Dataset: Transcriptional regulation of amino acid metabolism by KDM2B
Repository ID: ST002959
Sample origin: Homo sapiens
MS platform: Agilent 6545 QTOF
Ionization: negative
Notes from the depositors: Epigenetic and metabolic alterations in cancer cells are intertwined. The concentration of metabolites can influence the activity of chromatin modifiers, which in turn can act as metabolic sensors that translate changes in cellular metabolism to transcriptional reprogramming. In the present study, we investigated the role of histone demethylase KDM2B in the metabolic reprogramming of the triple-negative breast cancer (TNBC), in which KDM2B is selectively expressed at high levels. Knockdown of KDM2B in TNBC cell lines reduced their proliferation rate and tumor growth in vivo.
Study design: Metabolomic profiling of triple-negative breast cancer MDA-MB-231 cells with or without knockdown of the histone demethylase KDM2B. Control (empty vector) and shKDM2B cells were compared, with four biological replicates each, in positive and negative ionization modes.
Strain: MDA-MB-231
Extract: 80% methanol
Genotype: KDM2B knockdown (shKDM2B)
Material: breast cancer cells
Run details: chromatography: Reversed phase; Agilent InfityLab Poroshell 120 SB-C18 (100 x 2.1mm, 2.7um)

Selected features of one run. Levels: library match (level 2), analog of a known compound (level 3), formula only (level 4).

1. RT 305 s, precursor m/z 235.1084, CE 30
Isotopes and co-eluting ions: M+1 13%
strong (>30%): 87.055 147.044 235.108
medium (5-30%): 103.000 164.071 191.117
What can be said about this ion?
Ala-phe, C12H16N2O3, [M-H]-, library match (level 2). SMILES C(=O)(O)C(Cc1ccccc1)NC(=O)C(C)N.
Peak formulas, by exact mass: 87.055 = C3H7N2O-; 147.044 = C9H7O2- from *C(Cc1ccccc1)C(=O)O; 164.071 = C9H10NO2- from *NC(Cc1ccccc1)C(=O)O; 191.117 = C11H15N2O- (loss of CO2); 235.108 = C12H15N2O3- precursor

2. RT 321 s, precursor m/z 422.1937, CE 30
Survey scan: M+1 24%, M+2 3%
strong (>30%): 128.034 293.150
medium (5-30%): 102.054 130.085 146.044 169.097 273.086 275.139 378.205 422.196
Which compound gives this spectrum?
Composition C20H28N3O7-; not identified further. Class: Polypeptides. Confidence 0.99.
Peak formulas, by exact mass: 102.054 = C4H8NO2-; 128.034 = C5H6NO3-; 130.085 = C6H12NO2-; 146.044 = C5H8NO4-; 169.097 = C8H13N2O2-; 273.086 = C14H13N2O4-; 275.139 = C15H19N2O3-; 293.150 = C18H19N3O-•

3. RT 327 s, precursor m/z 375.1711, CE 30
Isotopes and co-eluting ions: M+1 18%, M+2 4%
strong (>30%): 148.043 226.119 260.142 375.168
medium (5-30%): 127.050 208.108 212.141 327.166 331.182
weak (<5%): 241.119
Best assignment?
Composition C15H27N4O5S-; not identified further. Class: Polypeptides. Confidence 0.99.
Peak formulas, by exact mass: 127.050 = C5H7N2O2-; 148.043 = C5H10NO2S-; 208.108 = C10H14N3O2-; 226.119 = C10H16N3O3-; 260.142 = C11H22N3O2S-; 375.168 = C15H27N4O5S- precursor

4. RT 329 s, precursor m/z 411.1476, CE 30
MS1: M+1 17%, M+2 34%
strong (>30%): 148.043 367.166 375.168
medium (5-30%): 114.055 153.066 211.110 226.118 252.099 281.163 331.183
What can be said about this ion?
C15H28ClN4O5S-; most likely C15H28N4O5S as [M+Cl]-. No structure assigned. This ion alone may not settle the call. Confidence 0.92.
Peak formulas, by exact mass: 114.055 = C5H8NO2-; 148.043 = C5H10NO2S-; 153.066 = C7H9N2O2-; 226.118 = C10H16N3O3-; 375.168 = C15H27N4O5S- (loss of HCl)

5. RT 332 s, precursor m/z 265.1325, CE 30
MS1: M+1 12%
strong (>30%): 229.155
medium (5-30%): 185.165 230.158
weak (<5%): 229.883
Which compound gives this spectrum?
C11H22ClN2O3-; most likely C11H22N2O3 as [M+Cl]-. No structure assigned. Class: Carboxylic acids and derivatives. Confidence 0.95.
Peak formulas, by exact mass: 185.165 = C10H21N2O- (loss of CHClO2); 229.155 = C11H21N2O3- (loss of HCl)
Possible structures for C11H22N2O3 [M+Cl]- (probability): Valylleucine, CC(C)CC(NC(=O)C(N)C(C)C)C(=O)O: 27%; ValylIsoleucine, CCC(C)C(NC(=O)C(N)C(C)C)C(=O)O: 14%; Leucylvaline, CC(C)CC(N)C(=O)NC(C(=O)O)C(C)C: 4%; not listed: 55%

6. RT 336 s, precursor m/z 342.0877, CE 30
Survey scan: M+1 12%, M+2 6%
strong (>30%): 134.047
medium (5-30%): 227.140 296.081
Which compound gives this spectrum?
Composition C12H16N5O5S-; not identified further. Confidence 0.98.
Peak formulas, by exact mass: 134.047 = C5H4N5-; 296.081 = C11H14N5O3S- (loss of CH2O2)

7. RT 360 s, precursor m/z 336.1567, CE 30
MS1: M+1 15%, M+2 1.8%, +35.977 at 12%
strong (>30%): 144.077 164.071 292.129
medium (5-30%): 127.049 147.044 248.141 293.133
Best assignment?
C16H22N3O5-; most likely C16H23N3O5 as [M-H]-. No structure assigned. Confidence 1.00.
Peak formulas, by exact mass: 144.077 = C5H10N3O2-; 147.044 = C9H7O2-; 164.071 = C9H10NO2-
Possible structures for C16H23N3O5 [M-H]- (probability): Ala-Thr-Phe, CC(N)C(=O)NC(C(=O)NC(Cc1ccccc1)C(=O)O)C(C)O: 50%; Thr-Ala-Phe, CC(NC(=O)C(N)C(C)O)C(=O)NC(Cc1ccccc1)C(=O)O: 10%; not listed: 40%

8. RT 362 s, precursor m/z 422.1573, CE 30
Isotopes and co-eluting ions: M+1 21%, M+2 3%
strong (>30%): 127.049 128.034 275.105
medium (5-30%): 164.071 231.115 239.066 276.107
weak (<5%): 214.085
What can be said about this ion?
C19H24N3O8-; most likely C19H25N3O8 as [M-H]-. No structure assigned. Class: Carboxylic acids and derivatives. Confidence 0.99.
Peak formulas, by exact mass: 127.049 = C5H7N2O2-; 128.034 = C5H6NO3-; 164.071 = C9H10NO2-; 214.085 = C13H12NO2-; 239.066 = C10H11N2O5-; 275.105 = C17H13N3O-•
Possible structures for C19H25N3O8 [M-H]- (probability): Glu-Glu-Phe, NC(CCC(=O)O)C(=O)NC(CCC(=O)O)C(=O)NC(Cc1ccccc1)C(=O)O: 23%; NC(CCC(=O)NC(CCC(=O)O)C(=O)NC(Cc1ccccc1)C(=O)O)C(=O)O (in silico): 6%; not listed: 71%

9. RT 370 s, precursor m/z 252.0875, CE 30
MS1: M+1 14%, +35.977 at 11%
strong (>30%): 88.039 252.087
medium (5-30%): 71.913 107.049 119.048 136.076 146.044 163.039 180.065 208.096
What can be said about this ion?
Neutral formula C12H15NO5 ([M-H]-); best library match N-Lactoyl-tyrosine (N-Lac-Tyr), SMILES CC(O)C(O)=NC(Cc1ccc(O)cc1)C(=O)O. Belongs to Carboxylic acids and derivatives.
Peak formulas, by exact mass: 88.039 = C3H6NO2-; 107.049 = C7H7O- from *Cc1ccc(O)cc1; 119.048 = C8H7O-; 136.076 = C8H10NO-; 146.044 = C5H8NO4- from *C(N=C(O)C(C)O)C(=O)O; 163.039 = C9H7O3- from *C(Cc1ccc(O)cc1)C(=O)O; 180.065 = C9H10NO3- (loss of C3H4O2); 208.096 = C11H14NO3- (loss of CO2); 252.087 = C12H14NO5- precursor

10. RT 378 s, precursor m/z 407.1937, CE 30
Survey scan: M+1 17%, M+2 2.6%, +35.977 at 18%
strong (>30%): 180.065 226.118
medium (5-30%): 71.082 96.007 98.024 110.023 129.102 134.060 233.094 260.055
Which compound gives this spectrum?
Composition C19H27N4O6-; not identified further. Class: Polypeptides. Confidence 1.00.
Peak formulas, by exact mass: 98.024 = C4H4NO2-; 110.023 = C5H4NO2-; 129.102 = C6H13N2O-; 134.060 = C8H8NO-; 180.065 = C9H10NO3-; 226.118 = C10H16N3O3-

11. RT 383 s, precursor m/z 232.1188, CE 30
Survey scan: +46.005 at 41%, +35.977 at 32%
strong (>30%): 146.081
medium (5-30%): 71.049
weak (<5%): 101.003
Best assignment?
C10H18NO5-; most likely C10H19NO5 as [M-H]-. No structure assigned. Confidence 0.98.
Peak formulas, by exact mass: 146.081 = C6H12NO3- (loss of C4H6O2)
Possible structures for C10H19NO5 [M-H]- (probability): Methyl pantothenate, COC(=O)CCNC(=O)C(O)C(C)(C)CO: 45%; CC(CNC(=O)C(O)C(C)(C)CO)C(=O)O: 5%; Hopantenic acid, CC(C)(CO)C(O)C(=O)NCCCC(=O)O: 4%; not listed: 46%

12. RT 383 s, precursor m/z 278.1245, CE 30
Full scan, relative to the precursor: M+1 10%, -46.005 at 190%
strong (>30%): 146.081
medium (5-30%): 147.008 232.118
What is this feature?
Composition C11H20NO7-; not identified further. Class: Carboxylic acids and derivatives. Confidence 1.00.
Peak formulas, by exact mass: 146.081 = C6H12NO3-; 232.118 = C10H18NO5- (loss of CH2O2)
